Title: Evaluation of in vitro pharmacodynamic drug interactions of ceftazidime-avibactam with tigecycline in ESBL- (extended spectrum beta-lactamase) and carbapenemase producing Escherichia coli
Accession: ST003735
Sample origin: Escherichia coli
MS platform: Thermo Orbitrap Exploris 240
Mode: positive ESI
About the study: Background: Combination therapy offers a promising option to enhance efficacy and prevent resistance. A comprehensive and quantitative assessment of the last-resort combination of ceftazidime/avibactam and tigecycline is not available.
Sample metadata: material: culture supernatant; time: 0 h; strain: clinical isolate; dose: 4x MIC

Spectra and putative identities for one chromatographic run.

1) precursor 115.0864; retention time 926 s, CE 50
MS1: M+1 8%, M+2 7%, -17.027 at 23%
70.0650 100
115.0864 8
The ion is C5H11N2O+. Likely class: Carboxylic acids and derivatives. May be an in-source fragment. Confidence 1.00.
Peaks:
- 70.0650 C4H8N+ (loss of CH3NO)
- 115.0864 C5H11N2O+ precursor

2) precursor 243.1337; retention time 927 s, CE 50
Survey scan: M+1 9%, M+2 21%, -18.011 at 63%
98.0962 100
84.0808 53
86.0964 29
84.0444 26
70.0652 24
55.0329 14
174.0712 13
The ion is C11H19N2O4+. Confidence 0.99.
Peaks:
- 70.0652 C4H8N+
- 84.0444 C4H6NO+
- 84.0808 C5H10N+
- 86.0964 C5H12N+
- 98.0962 C6H12N+

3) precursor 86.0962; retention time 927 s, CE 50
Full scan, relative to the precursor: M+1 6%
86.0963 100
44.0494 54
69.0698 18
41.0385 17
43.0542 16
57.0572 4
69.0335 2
The ion is C5H12N+. May be an in-source fragment. Confidence 1.00.
Peaks:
- 41.0385 C3H5+ (loss of C2H7N)
- 43.0542 C3H7+ (loss of C2H5N)
- 44.0494 C2H6N+ (loss of C3H6)
- 69.0698 C5H9+ (loss of NH3)
- 86.0963 C5H12N+ precursor

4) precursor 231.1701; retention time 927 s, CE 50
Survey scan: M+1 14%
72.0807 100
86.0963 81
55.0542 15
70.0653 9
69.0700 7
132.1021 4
Level 2: ValylIsoleucine | C11H22N2O3 | [M+H]+ | CCC(C)C(NC(=O)C(N)C(C)C)C(=O)O Regioisomers cannot be ruled out by MS2. Compound class: Carboxylic acids and derivatives.
Peaks:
- 55.0542 C4H7+
- 70.0653 C4H8N+
- 72.0807 C4H10N+
- 86.0963 C5H12N+
- 132.1021 C6H14NO2+ (loss of C5H9NO)

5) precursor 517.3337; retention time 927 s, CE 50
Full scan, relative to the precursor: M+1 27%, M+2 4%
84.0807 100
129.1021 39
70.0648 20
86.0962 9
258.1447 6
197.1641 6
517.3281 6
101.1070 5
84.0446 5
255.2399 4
The ion is C23H45N6O7+. Likely class: Polypeptides. Confidence 1.00.
Peaks:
- 70.0648 C4H8N+
- 84.0446 C4H6NO+
- 84.0807 C5H10N+
- 86.0962 C5H12N+
- 101.1070 C5H13N2+
- 129.1021 C6H13N2O+
- 197.1641 C11H21N2O+
- 258.1447 C11H20N3O4+
- 517.3281 C23H45N6O7+ precursor

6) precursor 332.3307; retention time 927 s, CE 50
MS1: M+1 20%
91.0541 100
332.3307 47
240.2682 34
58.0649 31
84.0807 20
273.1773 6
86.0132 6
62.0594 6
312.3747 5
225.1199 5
The ion is C23H42N+. Likely class: Benzene and substituted derivatives. Confidence 1.00.
Peaks:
- 58.0649 C3H8N+
- 84.0807 C5H10N+
- 91.0541 C7H7+
- 240.2682 C16H34N+ (loss of C7H8)
- 332.3307 C23H42N+ precursor

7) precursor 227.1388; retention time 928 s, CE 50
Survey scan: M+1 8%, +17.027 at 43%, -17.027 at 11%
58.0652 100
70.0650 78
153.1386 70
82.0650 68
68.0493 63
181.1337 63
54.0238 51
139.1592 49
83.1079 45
Ion C11H19N2O3+, likely [M+H]+ of C11H18N2O3; structure open. Likely class: Carboxylic acids and derivatives. Confidence 0.88.
Peaks:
- 58.0652 C3H8N+
- 68.0493 C4H6N+
- 70.0650 C4H8N+
- 82.0650 C5H8N+
- 153.1386 C9H17N2+ (loss of C2H2O3)
- 181.1337 C10H17N2O+ (loss of CH2O2)

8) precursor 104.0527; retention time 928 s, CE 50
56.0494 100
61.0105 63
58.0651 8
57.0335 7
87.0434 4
The ion is C4H10NS+. May be an in-source fragment. Confidence 1.00.
Peaks:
- 56.0494 C3H6N+ (loss of CH4S)
- 58.0651 C3H8N+ (loss of CH2S)
- 61.0105 C2H5S+ (loss of C2H5N)

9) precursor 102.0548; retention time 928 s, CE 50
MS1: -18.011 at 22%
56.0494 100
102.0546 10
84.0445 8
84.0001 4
The ion is C4H8NO2+. May be an in-source fragment. Confidence 1.00.
Peaks:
- 56.0494 C3H6N+ (loss of CH2O2)
- 84.0445 C4H6NO+ (loss of H2O)
- 102.0546 C4H8NO2+ precursor

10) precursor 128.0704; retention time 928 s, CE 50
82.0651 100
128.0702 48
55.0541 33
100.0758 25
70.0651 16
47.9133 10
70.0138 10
The ion is C6H10NO2+. Confidence 1.00.
Peaks:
- 55.0541 C4H7+ (loss of C2H3NO2)
- 70.0651 C4H8N+ (loss of C2H2O2)
- 82.0651 C5H8N+ (loss of CH2O2)
- 100.0758 C5H10NO+ (loss of CO)
- 128.0702 C6H10NO2+ precursor

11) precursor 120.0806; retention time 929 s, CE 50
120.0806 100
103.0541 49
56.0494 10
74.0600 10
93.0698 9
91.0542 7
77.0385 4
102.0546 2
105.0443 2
The ion is C8H10N+. May be an in-source fragment. Confidence 1.00.
Peaks:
- 56.0494 C3H6N+ (loss of C5H4)
- 77.0385 C6H5+ (loss of C2H5N)
- 91.0542 C7H7+ (loss of CH3N)
- 93.0698 C7H9+ (loss of HCN)
- 103.0541 C8H7+ (loss of NH3)
- 120.0806 C8H10N+ precursor

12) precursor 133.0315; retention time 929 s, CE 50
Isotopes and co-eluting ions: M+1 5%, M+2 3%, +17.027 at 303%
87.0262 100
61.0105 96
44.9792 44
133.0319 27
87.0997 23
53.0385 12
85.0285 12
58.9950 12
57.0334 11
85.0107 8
The ion is C5H9O2S+. Confidence 1.00.
Peaks:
- 44.9792 CHS+ (loss of C4H8O2)
- 53.0385 C4H5+ (loss of CH4O2S)
- 57.0334 C3H5O+ (loss of C2H4OS)
- 58.9950 C2H3S+ (loss of C3H6O2)
- 61.0105 C2H5S+ (loss of C3H4O2)
- 85.0107 C4H5S+ (loss of CH4O2)
- 85.0285 C4H5O2+ (loss of CH4S)
- 87.0262 C4H7S+ (loss of CH2O2)
- 133.0319 C5H9O2S+ precursor

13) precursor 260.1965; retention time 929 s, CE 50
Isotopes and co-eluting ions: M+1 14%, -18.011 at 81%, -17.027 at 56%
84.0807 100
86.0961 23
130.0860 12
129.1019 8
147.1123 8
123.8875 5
H-Lys-Leu-OH, C12H25N3O3, [M+H]+, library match (level 2). SMILES CC(C)CC(NC(=O)C(N)CCCCN)C(=O)O Could also be Lysyl-Isoleucine (CCC(C)C(NC(=O)C(N)CCCCN)C(=O)O). Belongs to Organic acids and derivatives / Carboxylic acids and derivatives.
Peaks:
- 84.0807 C5H10N+
- 86.0961 C5H12N+
- 129.1019 C6H13N2O+
- 130.0860 C6H12NO2+
- 147.1123 C6H15N2O2+

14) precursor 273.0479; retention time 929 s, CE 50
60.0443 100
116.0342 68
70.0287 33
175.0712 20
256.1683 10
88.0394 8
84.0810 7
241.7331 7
Ion C6H14N2O8P+, likely [M+H]+ of C6H13N2O8P; structure open. Likely class: Carboxylic acids and derivatives. Confidence 0.99.
Peaks:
- 60.0443 C2H6NO+
- 70.0287 C3H4NO+
- 84.0810 C5H10N+
- 88.0394 C3H6NO2+
- 116.0342 C4H6NO3+
- 175.0712 C6H11N2O4+ (loss of H3PO4)
Possible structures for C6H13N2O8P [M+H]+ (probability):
- NC(CO)C(=O)NC(COP(=O)(O)O)C(=O)O (in silico), p=13%
- NC(COP(=O)(O)O)C(=O)NC(CO)C(=O)O (in silico), p=7%
- other, p=80%

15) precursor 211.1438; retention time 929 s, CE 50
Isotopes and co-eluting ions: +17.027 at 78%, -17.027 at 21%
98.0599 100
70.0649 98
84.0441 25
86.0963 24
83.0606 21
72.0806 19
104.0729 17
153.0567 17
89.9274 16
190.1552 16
The ion is C11H19N2O2+. Likely class: Carboxylic acids and derivatives. Confidence 1.00.
Peaks:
- 70.0649 C4H8N+
- 72.0806 C4H10N+
- 83.0606 C4H7N2+
- 84.0441 C4H6NO+
- 86.0963 C5H12N+
- 98.0599 C5H8NO+

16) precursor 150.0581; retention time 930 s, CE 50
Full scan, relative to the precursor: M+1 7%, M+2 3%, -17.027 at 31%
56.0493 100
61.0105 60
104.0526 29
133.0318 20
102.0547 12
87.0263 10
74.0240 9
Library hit: Methionine; C5H11NO2S; [M+H]+; OC(=O)C(N)CCSC.
Peaks:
- 56.0493 C3H6N+ (loss of C2H6O2S)
- 61.0105 C2H5S+ (loss of C3H7NO2)
- 74.0240 C2H4NO2+ (loss of C3H8S)
- 87.0263 C4H7S+ (loss of CH5NO2)
- 102.0547 C4H8NO2+ (loss of CH4S)
- 104.0526 C4H10NS+ (loss of CH2O2)
- 133.0318 C5H9O2S+ (loss of NH3)

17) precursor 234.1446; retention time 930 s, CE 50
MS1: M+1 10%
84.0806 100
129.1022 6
The ion is C9H20N3O4+. Likely class: Carboxylic acids and derivatives. Confidence 1.00.
Peaks:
- 84.0806 C5H10N+
- 129.1022 C6H13N2O+

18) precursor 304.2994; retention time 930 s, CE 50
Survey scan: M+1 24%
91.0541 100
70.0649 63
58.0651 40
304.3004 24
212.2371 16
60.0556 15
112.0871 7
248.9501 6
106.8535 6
The ion is C21H38N+. Likely class: Benzene and substituted derivatives. Confidence 1.00.
Peaks:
- 58.0651 C3H8N+
- 70.0649 C4H8N+
- 91.0541 C7H7+
- 212.2371 C14H30N+ (loss of C7H8)
- 304.3004 C21H38N+ precursor

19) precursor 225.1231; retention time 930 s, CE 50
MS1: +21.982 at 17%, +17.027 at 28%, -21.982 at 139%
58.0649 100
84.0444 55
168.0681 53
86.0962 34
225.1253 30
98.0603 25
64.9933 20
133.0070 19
The ion is C11H17N2O3+. Confidence 0.99.
Peaks:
- 58.0649 C3H8N+
- 84.0444 C4H6NO+
- 86.0962 C5H12N+
- 98.0603 C5H8NO+
- 225.1253 C11H17N2O3+ precursor

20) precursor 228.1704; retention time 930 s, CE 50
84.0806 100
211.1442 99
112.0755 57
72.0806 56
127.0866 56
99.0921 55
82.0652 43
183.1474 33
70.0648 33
The ion is C11H22N3O2+. Confidence 0.97.
Peaks:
- 70.0648 C4H8N+
- 72.0806 C4H10N+
- 82.0652 C5H8N+
- 84.0806 C5H10N+
- 99.0921 C5H11N2+
- 112.0755 C6H10NO+
- 127.0866 C6H11N2O+
- 211.1442 C11H19N2O2+ (loss of NH3)

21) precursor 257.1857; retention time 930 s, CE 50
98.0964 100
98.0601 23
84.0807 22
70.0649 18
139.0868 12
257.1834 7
The ion is C13H25N2O3+. Confidence 0.97.
Peaks:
- 70.0649 C4H8N+
- 84.0807 C5H10N+
- 98.0601 C5H8NO+
- 98.0964 C6H12N+
- 139.0868 C7H11N2O+
- 257.1834 C13H25N2O3+ precursor

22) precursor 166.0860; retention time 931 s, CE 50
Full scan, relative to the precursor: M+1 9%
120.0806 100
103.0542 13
[M+H]+, C9H11NO2, C(=O)(O)C(N)Cc1ccccc1, Phenylalanine [level 2].
Peaks:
- 103.0542 C8H7+ (loss of CH5NO2)
- 120.0806 C8H10N+ (loss of CH2O2)

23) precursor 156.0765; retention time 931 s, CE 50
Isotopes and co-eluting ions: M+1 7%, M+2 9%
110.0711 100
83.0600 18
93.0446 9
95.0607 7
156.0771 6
The ion is C6H10N3O2+. Likely class: Carboxylic acids and derivatives. May be an in-source fragment. Confidence 1.00.
Peaks:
- 83.0600 C4H7N2+ (loss of C2H3NO2)
- 93.0446 C5H5N2+ (loss of CH5NO2)
- 95.0607 C5H7N2+ (loss of CH3NO2)
- 110.0711 C5H8N3+ (loss of CH2O2)
- 156.0771 C6H10N3O2+ precursor

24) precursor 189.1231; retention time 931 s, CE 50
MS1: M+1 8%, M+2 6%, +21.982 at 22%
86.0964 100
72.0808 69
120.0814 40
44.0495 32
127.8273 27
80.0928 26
The ion is C8H17N2O3+. Likely class: Carboxylic acids and derivatives. May be an in-source fragment. Confidence 1.00.
Peaks:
- 44.0495 C2H6N+
- 72.0808 C4H10N+
- 86.0964 C5H12N+

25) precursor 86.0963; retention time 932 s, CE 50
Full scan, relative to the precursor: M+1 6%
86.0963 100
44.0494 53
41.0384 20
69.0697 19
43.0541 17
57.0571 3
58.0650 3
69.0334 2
The ion is C5H12N+. May be an in-source fragment. Confidence 1.00.
Peaks:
- 41.0384 C3H5+ (loss of C2H7N)
- 43.0541 C3H7+ (loss of C2H5N)
- 44.0494 C2H6N+ (loss of C3H6)
- 58.0650 C3H8N+ (loss of C2H4)
- 69.0697 C5H9+ (loss of NH3)
- 86.0963 C5H12N+ precursor

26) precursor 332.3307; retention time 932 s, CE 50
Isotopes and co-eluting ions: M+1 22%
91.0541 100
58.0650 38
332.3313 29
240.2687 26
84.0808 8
The ion is C23H42N+. Confidence 1.00.
Peaks:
- 58.0650 C3H8N+
- 84.0808 C5H10N+
- 91.0541 C7H7+
- 240.2687 C16H34N+ (loss of C7H8)
- 332.3313 C23H42N+ precursor

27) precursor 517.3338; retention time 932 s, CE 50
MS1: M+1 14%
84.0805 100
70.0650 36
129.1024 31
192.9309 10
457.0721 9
Ion C23H45N6O7+, likely [M+H]+ of C23H44N6O7; structure open. Likely class: Polypeptides. Confidence 0.95.
Peaks:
- 70.0650 C4H8N+
- 84.0805 C5H10N+
- 129.1024 C6H13N2O+

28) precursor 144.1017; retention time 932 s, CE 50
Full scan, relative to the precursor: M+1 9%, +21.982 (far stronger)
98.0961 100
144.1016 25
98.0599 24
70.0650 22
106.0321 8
The ion is C7H14NO2+. Likely class: Carboxylic acids and derivatives. Confidence 1.00.
Peaks:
- 70.0650 C4H8N+ (loss of C3H6O2)
- 98.0599 C5H8NO+ (loss of C2H6O)
- 98.0961 C6H12N+ (loss of CH2O2)
- 144.1016 C7H14NO2+ precursor

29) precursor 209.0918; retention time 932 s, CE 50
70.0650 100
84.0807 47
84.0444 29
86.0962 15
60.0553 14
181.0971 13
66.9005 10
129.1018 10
The ion is C10H13N2O3+. Confidence 0.98.
Peaks:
- 70.0650 C4H8N+
- 84.0444 C4H6NO+
- 84.0807 C5H10N+
- 181.0971 C9H13N2O2+ (loss of CO)
Possible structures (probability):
- 1,7-diazatricyclo[7.3.0.03,7]dodecane-2,6,8-trione, O=C1C2CCC(=O)N2C(=O)C2CCCN12 as [M+H]+, p=25%
- Cyclo(Pro-Glu), O=C(O)CCC1NC(=O)C2CCCN2C1=O as [M+H-H2O]+, p=6%
- PyroGlu-Pro, O=C1CCC(C(=O)N2CCCC2C(=O)O)N1 as [M+H-H2O]+, p=3%
- other, p=66%

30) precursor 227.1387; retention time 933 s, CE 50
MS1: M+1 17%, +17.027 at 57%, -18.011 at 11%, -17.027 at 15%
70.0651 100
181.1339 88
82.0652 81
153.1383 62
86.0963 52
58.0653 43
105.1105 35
Ion C11H19N2O3+, likely [M+H]+ of C11H18N2O3; structure open. Likely class: Carboxylic acids and derivatives. Confidence 0.95.
Peaks:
- 58.0653 C3H8N+
- 70.0651 C4H8N+
- 82.0652 C5H8N+
- 86.0963 C5H12N+
- 153.1383 C9H17N2+ (loss of C2H2O3)
- 181.1339 C10H17N2O+ (loss of CH2O2)
Possible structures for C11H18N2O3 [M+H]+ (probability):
- cyclo(L-Leu-L-4-Hyp), CC(C)CC1NC(=O)C2CC(O)CN2C1=O, p=12%
- CC(C)CC1NC(=O)C2C(O)CCN2C1=O, p=10%
- CCC(C)C1NC(=O)C2C(O)CCN2C1=O, p=7%
- CCC(C)C1NC(=O)C2CCC(O)N2C1=O, p=4%
- Staphyloamide A, CCC(C)C1NC(=O)C2(O)CCCN2C1=O, p=4%
- other, p=63%

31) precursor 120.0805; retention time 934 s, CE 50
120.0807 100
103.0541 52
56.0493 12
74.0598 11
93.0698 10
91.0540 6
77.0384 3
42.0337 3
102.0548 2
The ion is C8H10N+. May be an in-source fragment. Confidence 1.00.
Peaks:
- 42.0337 C2H4N+ (loss of C6H6)
- 56.0493 C3H6N+ (loss of C5H4)
- 77.0384 C6H5+ (loss of C2H5N)
- 91.0540 C7H7+ (loss of CH3N)
- 93.0698 C7H9+ (loss of HCN)
- 103.0541 C8H7+ (loss of NH3)
- 120.0807 C8H10N+ precursor

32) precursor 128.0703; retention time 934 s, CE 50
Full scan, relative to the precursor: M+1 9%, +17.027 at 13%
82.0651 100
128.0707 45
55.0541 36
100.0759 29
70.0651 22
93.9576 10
The ion is C6H10NO2+. Confidence 1.00.
Peaks:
- 55.0541 C4H7+ (loss of C2H3NO2)
- 70.0651 C4H8N+ (loss of C2H2O2)
- 82.0651 C5H8N+ (loss of CH2O2)
- 100.0759 C5H10NO+ (loss of CO)
- 128.0707 C6H10NO2+ precursor
Possible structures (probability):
- O=C(O)C1=NCCCC1 as [M+H]+, p=31%
- Isoguvacine, O=C(O)C1=CCNCC1 as [M+H]+, p=7%
- O=C(O)C1CCC(O)CN1 as [M+H-H2O]+, p=4%
- 4-Methylene-proline, C=C1CNC(C(=O)O)C1 as [M+H]+, p=4%
- other, p=54%

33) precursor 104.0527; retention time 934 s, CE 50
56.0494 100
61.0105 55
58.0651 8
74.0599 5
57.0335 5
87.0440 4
The ion is C4H10NS+. May be an in-source fragment. Confidence 1.00.
Peaks:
- 56.0494 C3H6N+ (loss of CH4S)
- 58.0651 C3H8N+ (loss of CH2S)
- 61.0105 C2H5S+ (loss of C2H5N)

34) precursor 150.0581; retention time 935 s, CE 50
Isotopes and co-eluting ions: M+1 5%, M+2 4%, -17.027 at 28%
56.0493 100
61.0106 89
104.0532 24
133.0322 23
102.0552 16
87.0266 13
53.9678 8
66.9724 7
Neutral formula C5H11NO2S ([M+H]+); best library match Methionine, SMILES O=C(O)C(N)CCSC.
Peaks:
- 56.0493 C3H6N+ (loss of C2H6O2S)
- 61.0106 C2H5S+ (loss of C3H7NO2)
- 102.0552 C4H8NO2+ (loss of CH4S)
- 104.0532 C4H10NS+ (loss of CH2O2)
- 133.0322 C5H9O2S+ (loss of NH3)

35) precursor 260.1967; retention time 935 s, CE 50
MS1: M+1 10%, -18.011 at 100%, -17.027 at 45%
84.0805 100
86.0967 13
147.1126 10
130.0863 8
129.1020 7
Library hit: H-Lys-Leu-OH; C12H25N3O3; [M+H]+; CC(C)CC(NC(=O)C(N)CCCCN)C(=O)O. Could also be Lysyl-Isoleucine (CCC(C)C(NC(=O)C(N)CCCCN)C(=O)O).
Peaks:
- 84.0805 C5H10N+
- 86.0967 C5H12N+
- 129.1020 C6H13N2O+
- 130.0863 C6H12NO2+
- 147.1126 C6H15N2O2+

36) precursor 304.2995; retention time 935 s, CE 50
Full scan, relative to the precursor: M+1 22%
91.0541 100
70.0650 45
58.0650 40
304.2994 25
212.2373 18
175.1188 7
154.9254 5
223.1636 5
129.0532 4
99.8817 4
The ion is C21H38N+. Likely class: Benzene and substituted derivatives. Confidence 1.00.
Peaks:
- 58.0650 C3H8N+
- 70.0650 C4H8N+
- 91.0541 C7H7+
- 212.2373 C14H30N+ (loss of C7H8)
- 304.2994 C21H38N+ precursor

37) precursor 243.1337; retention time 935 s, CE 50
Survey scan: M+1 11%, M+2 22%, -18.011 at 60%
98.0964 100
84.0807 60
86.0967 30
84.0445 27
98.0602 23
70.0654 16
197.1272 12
The ion is C11H19N2O4+. Confidence 0.99.
Peaks:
- 70.0654 C4H8N+
- 84.0445 C4H6NO+
- 84.0807 C5H10N+
- 86.0967 C5H12N+
- 98.0602 C5H8NO+
- 98.0964 C6H12N+

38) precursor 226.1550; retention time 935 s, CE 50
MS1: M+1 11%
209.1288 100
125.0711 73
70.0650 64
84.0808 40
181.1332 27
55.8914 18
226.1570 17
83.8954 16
Ion C11H20N3O2+, likely [M+H]+ of C11H19N3O2; structure open. Likely class: Carboxylic acids and derivatives. Confidence 0.81.
Peaks:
- 70.0650 C4H8N+
- 84.0808 C5H10N+
- 125.0711 C6H9N2O+
- 181.1332 C10H17N2O+ (loss of CH3NO)
- 209.1288 C11H17N2O2+ (loss of NH3)
- 226.1570 C11H20N3O2+ precursor
Possible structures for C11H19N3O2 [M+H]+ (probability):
- NCCCCC1NC(=O)C2CCCN2C1=O, p=30%
- other, p=70%
